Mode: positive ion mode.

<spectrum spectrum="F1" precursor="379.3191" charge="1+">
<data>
<p mass="43.9325" I="9"/>
<p mass="55.0534" I="13" annotation="C4H7+"/>
<p mass="57.0694" I="19" annotation="C4H9+"/>
<p mass="67.0541" I="27" annotation="C5H7+"/>
<p mass="69.0715" I="12"/>
<p mass="71.0478" I="11"/>
<p mass="71.0856" I="24" annotation="C5H11+"/>
<p mass="79.0549" I="47" annotation="C6H7+"/>
<p mass="81.0701" I="100" annotation="C6H9+"/>
<p mass="83.0865" I="88" annotation="C6H11+"/>
<p mass="93.0697" I="43" annotation="C7H9+"/>
<p mass="95.0865" I="30" annotation="C7H11+"/>
<p mass="109.0641" I="26" annotation="C7H9O+"/>
<p mass="121.1013" I="30"/>
<p mass="123.1242" I="24"/>
<p mass="125.0946" I="20"/>
<p mass="133.1024" I="10"/>
<p mass="135.1163" I="38" annotation="C10H15+"/>
<p mass="189.1663" I="10"/>
<p mass="212.0831" I="14"/>
<p mass="249.9237" I="37"/>
<p mass="250.0015" I="10"/>
</data>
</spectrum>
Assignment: Composition C24H43O3+; not identified further. Eluted at 14.3 min.

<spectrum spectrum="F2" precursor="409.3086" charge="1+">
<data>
<p mass="55.0540" I="9" annotation="C4H7+"/>
<p mass="57.0698" I="19" annotation="C4H9+"/>
<p mass="69.0701" I="100" annotation="C5H9+"/>
<p mass="81.0700" I="7" annotation="C6H9+"/>
<p mass="83.0856" I="35" annotation="C6H11+"/>
<p mass="97.1007" I="6" annotation="C7H13+"/>
<p mass="125.1329" I="6" annotation="C9H17+"/>
<p mass="171.1166" I="12" annotation="C13H15+"/>
<p mass="173.0941" I="8"/>
<p mass="195.1152" I="6"/>
<p mass="201.1283" I="17" annotation="C14H17O+"/>
<p mass="211.1116" I="6" annotation="C15H15O+ loss of C13H26O"/>
<p mass="223.1459" I="7"/>
<p mass="227.1417" I="12"/>
<p mass="228.1489" I="17"/>
<p mass="229.1584" I="6" annotation="C16H21O+ loss of C12H20O"/>
<p mass="230.1284" I="6"/>
<p mass="267.1738" I="13" annotation="C19H23O+ loss of C9H18O"/>
<p mass="269.1519" I="8"/>
<p mass="284.1768" I="49" annotation="C19H24O2+•"/>
<p mass="365.2828" I="9" annotation="C26H37O+ loss of C2H4O"/>
<p mass="409.3086" I="13" annotation="precursor"/>
</data>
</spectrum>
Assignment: Ion formula probably C28H41O2+. Eluted at 14.4 min.

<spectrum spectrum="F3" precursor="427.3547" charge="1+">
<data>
<p mass="69.0710" I="34"/>
<p mass="71.0861" I="15" annotation="C5H11+"/>
<p mass="80.9378" I="6"/>
<p mass="81.0706" I="38" annotation="C6H9+"/>
<p mass="83.0136" I="13" annotation="C4H3O2+"/>
<p mass="83.0867" I="16"/>
<p mass="91.0541" I="12" annotation="C7H7+"/>
<p mass="95.0866" I="18"/>
<p mass="107.0487" I="8" annotation="C7H7O+"/>
<p mass="109.1015" I="17" annotation="C8H13+"/>
<p mass="121.1002" I="8"/>
<p mass="133.0995" I="12"/>
<p mass="135.1169" I="9" annotation="C10H15+"/>
<p mass="149.0963" I="18" annotation="C10H13O+"/>
<p mass="149.1306" I="7"/>
<p mass="157.0650" I="10" annotation="C11H9O+"/>
<p mass="157.0998" I="11"/>
<p mass="173.0968" I="7" annotation="C12H13O+"/>
<p mass="187.1098" I="9"/>
<p mass="189.1644" I="9" annotation="C14H21+"/>
<p mass="197.1320" I="7" annotation="C15H17+"/>
<p mass="427.3582" I="100" annotation="precursor"/>
</data>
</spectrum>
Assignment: Composition C29H47O2+; not identified further. Class: Steroids and steroid derivatives. Eluted at 14.3 min.
Ranked candidates for C29H46O2 [M+H]+: Cholesta-3,5-dien-3-ol acetate, CC(=O)OC1=CC2=CCC3C(CCC4(C)C(C(C)CCCC(C)C)CCC34)C2(C)CC1, p=0.17; 7-Oxostigmasterol, CCC(C=CC(C)C1CCC2C3C(=O)C=C4CC(O)CCC4(C)C3CCC12C)C(C)C, p=0.08; CC(C)=CCCC(C)C1CCC2C3=C(CCC21C)C1(C)CCC(O)C(C)(C=O)C1CC3, p=0.07; CC(=O)OC1=CCC2(C)C(=C1)CCC1C2CCC2(C)C(C(C)CCCC(C)C)CCC12, p=0.05; CC(=O)C1CC2(C)C(=CC1=O)CCC1C2CCC2(C)C(C(C)CCCC(C)C)CCC12, p=0.04; something else, p=0.59

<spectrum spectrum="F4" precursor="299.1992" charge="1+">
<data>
<p mass="55.0529" I="36"/>
<p mass="67.0554" I="47"/>
<p mass="69.0701" I="63" annotation="C5H9+"/>
<p mass="79.0545" I="81" annotation="C6H7+"/>
<p mass="81.0691" I="35" annotation="C6H9+"/>
<p mass="83.0489" I="41" annotation="C5H7O+"/>
<p mass="91.0549" I="63" annotation="C7H7+"/>
<p mass="93.0704" I="50" annotation="C7H9+"/>
<p mass="95.0864" I="100" annotation="C7H11+"/>
<p mass="105.0699" I="52" annotation="C8H9+ loss of C12H18O2"/>
<p mass="130.0771" I="29" annotation="C10H10+•"/>
<p mass="131.0831" I="31"/>
<p mass="145.1017" I="54" annotation="C11H13+ loss of C9H14O2"/>
<p mass="149.0960" I="62" annotation="C10H13O+ loss of C10H14O"/>
<p mass="157.0992" I="45"/>
<p mass="158.0749" I="60"/>
<p mass="159.1162" I="39" annotation="C12H15+ loss of C8H12O2"/>
<p mass="169.1026" I="54"/>
<p mass="173.0952" I="56" annotation="C12H13O+ loss of C8H14O"/>
<p mass="173.1299" I="30"/>
<p mass="197.0945" I="34"/>
<p mass="264.1465" I="31"/>
</data>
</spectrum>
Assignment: Composition C20H27O2+; not identified further. Eluted at 14.3 min.

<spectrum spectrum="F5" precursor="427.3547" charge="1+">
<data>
<p mass="69.0706" I="25" annotation="C5H9+"/>
<p mass="80.0227" I="8"/>
<p mass="81.0707" I="62" annotation="C6H9+"/>
<p mass="85.1020" I="18" annotation="C6H13+"/>
<p mass="95.0492" I="11" annotation="C6H7O+"/>
<p mass="95.0852" I="9" annotation="C7H11+"/>
<p mass="121.1018" I="22"/>
<p mass="133.1021" I="25" annotation="C10H13+"/>
<p mass="147.1162" I="16" annotation="C11H15+"/>
<p mass="165.0544" I="14"/>
<p mass="177.1250" I="23"/>
<p mass="177.1648" I="8" annotation="C13H21+"/>
<p mass="185.1362" I="11"/>
<p mass="199.1475" I="8" annotation="C15H19+"/>
<p mass="209.1322" I="8" annotation="C16H17+"/>
<p mass="213.1637" I="8" annotation="C16H21+"/>
<p mass="217.1931" I="13"/>
<p mass="249.1636" I="8"/>
<p mass="271.2047" I="7" annotation="C19H27O+ loss of C10H20O"/>
<p mass="279.2076" I="7"/>
<p mass="295.2436" I="8"/>
<p mass="427.3563" I="100" annotation="precursor"/>
</data>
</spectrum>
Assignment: Composition C29H47O2+; not identified further. Class: Steroids and steroid derivatives. Eluted at 14.3 min.
Ranked candidates for C29H46O2 [M+H]+: CC(C)=CCCC(C)C1CCC2C3CC=C4C(C)(CCC(O)C45CC5)C3C(O)CC12C, p=0.08; CC(=O)C(=CCC(C)C1CCC2C3CC=C4CC(O)CCC4(C)C3CCC12C)C(C)C, p=0.05; CC(C)=CCCC(C)C1CC(O)C2C3CC=C4C(C)(CCC(O)C45CC5)C3CCC12C, p=0.05; CC(C)CCC(O)C(C)C1CCC2C3CC=C4C5(CC5)C(=O)CCC4(C)C3CCC12C, p=0.05; something else, p=0.77

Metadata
Organism: Sandwithia guyanensis
MS platform: 6520 Quadrupole Time-of-Flight LC/MS
Study design: Untargeted LC-MS/MS profiling of a Sandwithia guyanensis bark extract and its chromatographic fractions. The runs are fractions of one extract, so no group comparison is designed.
Preparation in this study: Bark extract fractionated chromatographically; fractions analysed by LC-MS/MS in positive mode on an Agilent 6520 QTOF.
Sample metadata: fraction: F5; material: bark
Title: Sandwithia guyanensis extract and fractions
Tags: Sandwithia, Euphorbiaceae
